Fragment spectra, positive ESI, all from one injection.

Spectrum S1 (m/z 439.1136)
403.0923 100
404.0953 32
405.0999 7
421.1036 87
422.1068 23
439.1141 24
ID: Formula only (level 4): ion C16H14F3N8O4+; adduct uncertain. tR 3.1 min.
Peak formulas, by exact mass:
  439.1141 C16H14F3N8O4+ (precursor)
  421.1036 C16H12F3N8O3+ loss of H2O
  403.0923 C16H10F3N8O2+ loss of 2 H2O

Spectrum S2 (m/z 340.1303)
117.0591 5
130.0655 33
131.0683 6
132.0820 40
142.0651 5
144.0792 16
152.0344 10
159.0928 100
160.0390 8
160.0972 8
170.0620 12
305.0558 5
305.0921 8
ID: Likely formula C18H17N3O4 ([M+H]+, ion C18H18N3O4+). Class: Carboxylic acids and derivatives. tR 3.2 min.
Peak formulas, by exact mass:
  305.0921 C18H13N2O3+ loss of H2O + NH3
  170.0620 C11H8NO+ loss of C7H10N2O3
  160.0390 C9H6NO2+ loss of C9H12N2O2
  159.0928 C10H11N2+ loss of C8H7NO4
  152.0344 C7H6NO3+ loss of C11H12N2O
  142.0651 C10H8N+ loss of C8H10N2O4
  132.0820 C9H10N+
  130.0655 C9H8N+
Possible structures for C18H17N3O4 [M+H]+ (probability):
  NC(Cc1c[nH]c2ccccc12)C(=O)Nc1ccc(O)c(C(=O)O)c1 (in silico) 0.22
  not listed 0.78

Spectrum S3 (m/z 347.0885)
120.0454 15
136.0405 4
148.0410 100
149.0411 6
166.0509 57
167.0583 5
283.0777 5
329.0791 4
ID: Likely formula C16H14N2O7 ([M+H]+, ion C16H15N2O7+). tR 3.3 min.
Peak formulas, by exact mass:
  329.0791 C16H13N2O6+ loss of H2O
  166.0509 C8H8NO3+ loss of C8H7NO4
  148.0410 C8H6NO2+ loss of C8H9NO5
  136.0405 C7H6NO2+
  120.0454 C7H6NO+

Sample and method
Sample origin: Homo sapiens
Instrument: impact
Treatment: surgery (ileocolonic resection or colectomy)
Material: feces
Clinical group: Crohn's disease
Project: SEED Grants - IBD Fecal
Repository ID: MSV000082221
